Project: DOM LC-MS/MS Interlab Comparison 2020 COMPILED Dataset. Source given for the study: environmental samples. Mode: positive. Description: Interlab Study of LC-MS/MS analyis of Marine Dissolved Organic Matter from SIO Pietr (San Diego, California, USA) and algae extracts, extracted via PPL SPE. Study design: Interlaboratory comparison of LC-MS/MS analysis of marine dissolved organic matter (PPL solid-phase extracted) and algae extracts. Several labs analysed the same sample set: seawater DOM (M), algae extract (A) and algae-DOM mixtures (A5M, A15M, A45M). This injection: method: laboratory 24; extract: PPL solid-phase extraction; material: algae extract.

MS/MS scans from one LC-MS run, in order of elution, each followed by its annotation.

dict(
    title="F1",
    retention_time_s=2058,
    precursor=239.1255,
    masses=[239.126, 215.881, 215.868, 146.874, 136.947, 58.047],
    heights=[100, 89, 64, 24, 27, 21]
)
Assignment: Unknown.

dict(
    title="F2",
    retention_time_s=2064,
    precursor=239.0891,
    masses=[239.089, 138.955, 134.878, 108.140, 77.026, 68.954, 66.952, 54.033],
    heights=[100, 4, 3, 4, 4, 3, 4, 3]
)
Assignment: Unknown.

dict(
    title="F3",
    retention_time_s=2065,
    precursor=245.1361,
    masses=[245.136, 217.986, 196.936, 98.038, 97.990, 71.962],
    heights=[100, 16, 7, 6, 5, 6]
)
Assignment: No annotation.

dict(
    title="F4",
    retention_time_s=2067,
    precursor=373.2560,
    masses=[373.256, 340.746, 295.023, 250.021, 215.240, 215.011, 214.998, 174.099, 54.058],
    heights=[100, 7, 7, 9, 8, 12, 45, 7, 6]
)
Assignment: Not annotated.

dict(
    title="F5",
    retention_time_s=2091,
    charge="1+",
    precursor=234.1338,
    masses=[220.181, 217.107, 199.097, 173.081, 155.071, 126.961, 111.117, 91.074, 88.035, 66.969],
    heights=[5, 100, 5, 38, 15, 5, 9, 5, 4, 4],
    annotation=["", "C10H17O5+ loss of NH3", "C10H15O4+ loss of H2O + NH3", "C8H13O4+ loss of C2H7NO", "C8H11O3+ loss of C2H9NO2", "", "C8H15+", "", "", ""]
)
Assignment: [M+NH4]+ of C10H16O5: Lactone G (AA-DEG), O=C1CCCCC(=O)OCCOCCO1, or an isomer much like it. (p = 0.92).
Chance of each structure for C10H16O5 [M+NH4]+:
- Lactone G (AA-DEG), O=C1CCCCC(=O)OCCOCCO1, p=0.46
- other, p=0.54

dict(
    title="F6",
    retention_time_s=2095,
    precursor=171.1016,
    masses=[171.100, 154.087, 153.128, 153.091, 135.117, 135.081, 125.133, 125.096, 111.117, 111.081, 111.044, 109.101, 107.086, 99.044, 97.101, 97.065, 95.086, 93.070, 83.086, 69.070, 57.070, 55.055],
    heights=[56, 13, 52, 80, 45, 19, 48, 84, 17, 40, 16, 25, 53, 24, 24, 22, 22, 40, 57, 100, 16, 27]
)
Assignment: Unknown.

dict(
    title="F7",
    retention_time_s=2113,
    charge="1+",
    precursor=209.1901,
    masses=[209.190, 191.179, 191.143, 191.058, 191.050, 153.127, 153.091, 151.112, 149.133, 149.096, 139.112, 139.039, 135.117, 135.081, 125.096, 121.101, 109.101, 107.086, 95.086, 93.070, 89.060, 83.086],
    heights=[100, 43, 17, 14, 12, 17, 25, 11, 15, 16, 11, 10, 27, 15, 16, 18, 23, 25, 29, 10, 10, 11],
    annotation=["C14H25O+ (precursor)", "C14H23+ loss of H2O", "", "", "", "C10H17O+ loss of C4H8", "", "C10H15O+ loss of C4H10", "C11H17+ loss of C3H8O", "", "C9H15O+ loss of C5H10", "", "C10H15+ loss of C4H10O", "", "C8H13O+ loss of C6H12", "", "C8H13+", "C8H11+", "C7H11+", "C7H9+", "", "C6H11+"]
)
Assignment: Ion formula C14H25O+; adduct and structure open. (p = 0.99)

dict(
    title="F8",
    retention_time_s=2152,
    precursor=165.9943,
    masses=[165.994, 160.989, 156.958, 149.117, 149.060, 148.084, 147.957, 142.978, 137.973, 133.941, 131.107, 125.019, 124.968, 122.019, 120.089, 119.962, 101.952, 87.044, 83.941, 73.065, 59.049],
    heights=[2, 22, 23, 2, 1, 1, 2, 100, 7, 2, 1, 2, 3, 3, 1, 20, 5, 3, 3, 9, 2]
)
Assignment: Not annotated.

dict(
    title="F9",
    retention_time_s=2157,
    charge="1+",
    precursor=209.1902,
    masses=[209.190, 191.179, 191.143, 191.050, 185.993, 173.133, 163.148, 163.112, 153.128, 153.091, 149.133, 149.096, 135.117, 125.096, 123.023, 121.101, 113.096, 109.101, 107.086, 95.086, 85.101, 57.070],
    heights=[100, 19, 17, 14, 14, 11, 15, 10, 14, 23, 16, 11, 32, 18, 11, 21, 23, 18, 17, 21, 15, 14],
    annotation=["C14H25O+ (precursor)", "C14H23+ loss of H2O", "", "", "", "", "C12H19+ loss of C2H6O", "", "C10H17O+ loss of C4H8", "", "C11H17+ loss of C3H8O", "", "C10H15+ loss of C4H10O", "C8H13O+ loss of C6H12", "", "", "C7H13O+ loss of C7H12", "C8H13+", "C8H11+", "C7H11+", "C6H13+", "C4H9+"]
)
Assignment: Ion formula C14H25O+; adduct and structure open. (p = 1.00)

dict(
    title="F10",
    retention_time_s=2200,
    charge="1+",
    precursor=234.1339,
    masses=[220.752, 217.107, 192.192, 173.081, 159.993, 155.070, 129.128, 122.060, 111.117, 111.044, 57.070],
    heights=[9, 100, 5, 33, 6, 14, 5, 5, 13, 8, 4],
    annotation=["", "C10H17O5+ loss of NH3", "", "C8H13O4+ loss of C2H7NO", "", "C8H11O3+ loss of C2H9NO2", "C8H17O+", "", "C8H15+", "C6H7O2+", ""]
)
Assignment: [M+NH4]+ of C10H16O5: Lactone G (AA-DEG), O=C1CCCCC(=O)OCCOCCO1, or an isomer much like it. (p = 0.91).
Chance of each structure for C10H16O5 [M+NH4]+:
- Lactone G (AA-DEG), O=C1CCCCC(=O)OCCOCCO1, p=0.44
- other, p=0.56

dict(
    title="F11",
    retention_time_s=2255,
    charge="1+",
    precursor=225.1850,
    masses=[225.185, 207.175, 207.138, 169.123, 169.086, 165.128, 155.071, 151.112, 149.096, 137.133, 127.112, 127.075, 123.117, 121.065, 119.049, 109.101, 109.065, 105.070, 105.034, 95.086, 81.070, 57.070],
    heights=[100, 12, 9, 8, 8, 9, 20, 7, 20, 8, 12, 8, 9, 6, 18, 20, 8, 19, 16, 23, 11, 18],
    annotation=["C14H25O2+ (precursor)", "C14H23O+ loss of H2O", "", "C10H17O2+ loss of C4H8", "", "C11H17O+ loss of C3H8O", "", "C10H15O+ loss of C4H10O", "", "C10H17+ loss of C4H8O2", "C8H15O+ loss of C6H10O", "C7H11O2+ loss of C7H14", "C9H15+", "C8H9O+", "", "C8H13+", "C7H9O+", "C8H9+", "", "C7H11+", "C6H9+", "C4H9+"]
)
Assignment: Ion formula C14H25O2+; adduct and structure open. (p = 0.96)
